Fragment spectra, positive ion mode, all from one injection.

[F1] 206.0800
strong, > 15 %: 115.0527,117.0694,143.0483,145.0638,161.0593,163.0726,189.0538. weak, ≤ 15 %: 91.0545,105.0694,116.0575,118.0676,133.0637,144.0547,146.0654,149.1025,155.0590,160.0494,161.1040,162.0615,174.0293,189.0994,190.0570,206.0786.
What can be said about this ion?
Composition C11H12NO3+; not identified further. Confidence 1.00. RT 1.5 min.
Peak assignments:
  206.0786 C11H12NO3+ precursor
  189.0538 C11H9O3+ loss of NH3
  163.0726 C10H11O2+ loss of HNCO
  161.0593 C10H9O2+ loss of CH3NO
  145.0638 C10H9O+ loss of CH3NO2
  143.0483 C10H7O+ loss of CH5NO2
  133.0637 C9H9O+ loss of C2H3NO2
  117.0694 C9H9+ loss of C2H3NO3
  115.0527 C9H7+ loss of C2H5NO3
  105.0694 C8H9+
  91.0545 C7H7+

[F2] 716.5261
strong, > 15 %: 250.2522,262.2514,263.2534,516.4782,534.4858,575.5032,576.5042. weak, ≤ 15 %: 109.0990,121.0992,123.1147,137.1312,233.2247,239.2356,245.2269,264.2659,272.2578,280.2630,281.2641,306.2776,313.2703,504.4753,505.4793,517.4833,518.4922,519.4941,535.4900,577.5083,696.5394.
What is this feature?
Likely formula C39H74NO8P ([M+H]+, ion C39H75NO8P+). Class: Glycerophospholipids. Confidence 0.93. RT 9.4 min.
Peak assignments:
  575.5032 C37H67O4+
  534.4858 C34H64NO3+
  504.4753 C33H62NO2+
  313.2703 C19H37O3+
  280.2630 C18H34NO+
  272.2578 C16H34NO2+
  264.2659 C18H34N+
  262.2514 C18H32N+
  250.2522 C17H32N+
  239.2356 C16H31O+
  233.2247 C17H29+
  109.0990 C8H13+

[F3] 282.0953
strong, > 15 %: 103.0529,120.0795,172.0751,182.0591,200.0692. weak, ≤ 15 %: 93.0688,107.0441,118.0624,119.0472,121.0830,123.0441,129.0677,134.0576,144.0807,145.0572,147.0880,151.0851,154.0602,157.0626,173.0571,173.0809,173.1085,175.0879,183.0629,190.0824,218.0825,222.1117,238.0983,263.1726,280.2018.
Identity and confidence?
Likely formula C13H15NO6 ([M+H]+, ion C13H16NO6+). Class: Carboxylic acids and derivatives. Confidence 0.97. RT 2.9 min.
Peak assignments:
  200.0692 C12H10NO2+ loss of CH6O4
  182.0591 C12H8NO+
  172.0751 C11H10NO+
  157.0626 C11H9O+
  144.0807 C10H10N+
  129.0677 C10H9+
  120.0795 C8H10N+
  119.0472 C8H7O+
  103.0529 C8H7+
  93.0688 C7H9+
Chance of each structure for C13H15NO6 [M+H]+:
  O=C(O)CC(O)C(=O)NC(Cc1ccccc1)C(=O)O (in silico) 13%
  O=C(CC(O)C(=O)O)NC(Cc1ccccc1)C(=O)O (in silico) 7%
  something else 80%

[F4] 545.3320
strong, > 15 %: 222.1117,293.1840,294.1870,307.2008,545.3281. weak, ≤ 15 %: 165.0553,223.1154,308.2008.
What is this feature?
Likely formula C29H44N4O6 ([M+H]+, ion C29H45N4O6+). Class: Phenols. Confidence 0.99. RT 1.8 min.
Peak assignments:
  545.3281 C29H45N4O6+ precursor
  308.2008 C21H26NO+
  293.1840 C16H25N2O3+
  222.1117 C12H16NO3+

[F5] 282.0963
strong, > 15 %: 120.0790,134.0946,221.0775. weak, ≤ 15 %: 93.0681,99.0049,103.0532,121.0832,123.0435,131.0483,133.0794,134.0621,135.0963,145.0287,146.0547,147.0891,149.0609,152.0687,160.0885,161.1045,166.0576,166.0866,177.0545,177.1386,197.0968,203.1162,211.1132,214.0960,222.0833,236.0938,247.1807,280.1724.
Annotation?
Formula only (level 4): C13H15NO6, [M+H]+. RT 2.5 min.
Peak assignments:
  221.0775 C12H13O4+ loss of CH3NO2
  177.0545 C10H9O3+
  152.0687 C8H10NO2+
  134.0946 C9H12N+
  131.0483 C9H7O+
  120.0790 C8H10N+
  103.0532 C8H7+

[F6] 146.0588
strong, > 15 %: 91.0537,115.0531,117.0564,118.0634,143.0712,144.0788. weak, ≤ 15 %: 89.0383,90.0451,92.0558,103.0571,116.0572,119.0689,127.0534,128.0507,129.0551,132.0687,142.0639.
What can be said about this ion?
Composition C9H8NO+; not identified further. Class: Indoles and derivatives. Possibly formed in the source. Confidence 1.00. RT 0.9 min.
Peak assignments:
  118.0634 C8H8N+ loss of CO
  91.0537 C7H7+ loss of C2HNO
  89.0383 C7H5+ loss of C2H3NO

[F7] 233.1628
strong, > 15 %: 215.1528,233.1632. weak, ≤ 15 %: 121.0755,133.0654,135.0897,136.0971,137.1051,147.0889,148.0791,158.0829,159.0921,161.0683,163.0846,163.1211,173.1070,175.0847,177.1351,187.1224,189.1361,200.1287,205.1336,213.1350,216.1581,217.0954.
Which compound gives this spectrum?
Likely formula C14H20N2O ([M+H]+, ion C14H21N2O+). Confidence 0.82. RT 2.9 min.
Peak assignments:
  233.1632 C14H21N2O+ precursor
  215.1528 C14H19N2+ loss of H2O
  189.1361 C12H17N2+ loss of C2H4O
  187.1224 C12H15N2+ loss of C2H6O
  175.0847 C10H11N2O+ loss of C4H10
  173.1070 C11H13N2+ loss of C3H8O
  163.1211 C10H15N2+ loss of C4H6O
  163.0846 C9H11N2O+ loss of C5H10
  161.0683 C9H9N2O+ loss of C5H12
  137.1051 C8H13N2+ loss of C6H8O
  135.0897 C8H11N2+ loss of C6H10O
  121.0755 C7H9N2+

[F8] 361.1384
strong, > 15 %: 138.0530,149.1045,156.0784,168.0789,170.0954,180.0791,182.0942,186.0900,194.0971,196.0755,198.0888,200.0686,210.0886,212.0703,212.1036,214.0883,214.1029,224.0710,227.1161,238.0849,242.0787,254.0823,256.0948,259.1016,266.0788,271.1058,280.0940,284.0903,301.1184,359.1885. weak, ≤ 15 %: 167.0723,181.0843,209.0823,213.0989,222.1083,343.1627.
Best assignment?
Likely formula C18H20N2O6 ([M+H]+, ion C18H21N2O6+). Confidence 0.93. RT 2.8 min.
Peak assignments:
  284.0903 C16H14NO4+ loss of C2H7NO2
  280.0940 C17H14NO3+ loss of CH7NO3
  271.1058 C15H15N2O3+ loss of C3H6O3
  266.0788 C16H12NO3+ loss of C2H9NO3
  256.0948 C15H14NO3+
  242.0787 C14H12NO3+
  238.0849 C15H12NO2+
  227.1161 C14H15N2O+
  213.0989 C13H13N2O+
  212.1036 C14H14NO+
  212.0703 C13H10NO2+
  210.0886 C14H12NO+
  200.0686 C12H10NO2+
  198.0888 C13H12NO+
  196.0755 C13H10NO+
  186.0900 C12H12NO+
  182.0942 C13H12N+
  180.0791 C13H10N+
  170.0954 C12H12N+
  168.0789 C12H10N+
  156.0784 C11H10N+
  138.0530 C7H8NO2+

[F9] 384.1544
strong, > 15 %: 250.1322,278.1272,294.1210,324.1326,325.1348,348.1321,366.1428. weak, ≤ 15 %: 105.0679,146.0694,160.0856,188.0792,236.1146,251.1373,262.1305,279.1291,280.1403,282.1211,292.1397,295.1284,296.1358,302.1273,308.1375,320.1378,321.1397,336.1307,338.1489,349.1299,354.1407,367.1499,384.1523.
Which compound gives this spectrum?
Ion formula probably C20H22N3O5+. Confidence 0.59. RT 3.0 min.
Peak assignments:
  384.1523 C20H22N3O5+ precursor
  366.1428 C20H20N3O4+ loss of H2O
  354.1407 C19H20N3O4+ loss of CH2O
  348.1321 C20H18N3O3+ loss of 2 H2O
  338.1489 C19H20N3O3+ loss of CH2O2
  324.1326 C18H18N3O3+ loss of C2H4O2
  320.1378 C19H18N3O2+ loss of CH2O2 + H2O
  308.1375 C18H18N3O2+ loss of C2H4O3
  296.1358 C17H18N3O2+ loss of C3H4O3
  294.1210 C17H16N3O2+ loss of C3H6O3
  282.1211 C16H16N3O2+
  278.1272 C17H16N3O+
  250.1322 C16H16N3+
  236.1146 C15H14N3+
  188.0792 C10H10N3O+
  160.0856 C9H10N3+
  146.0694 C8H8N3+

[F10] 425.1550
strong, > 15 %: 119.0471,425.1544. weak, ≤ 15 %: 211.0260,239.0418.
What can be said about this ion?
Likely formula C22H26O7 ([M+Na]+, ion C22H26NaO7+). Class: Benzene and substituted derivatives. This ion alone may not settle the call. Confidence 0.91. RT 5.1 min.

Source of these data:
Organism or sample type: Solanum tuberosum
MS platform: maXis
Preparation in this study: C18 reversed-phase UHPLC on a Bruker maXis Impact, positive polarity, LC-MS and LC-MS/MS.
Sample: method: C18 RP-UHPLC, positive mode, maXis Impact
Title: Food potato 2018
Keywords: Food, potato
Accession: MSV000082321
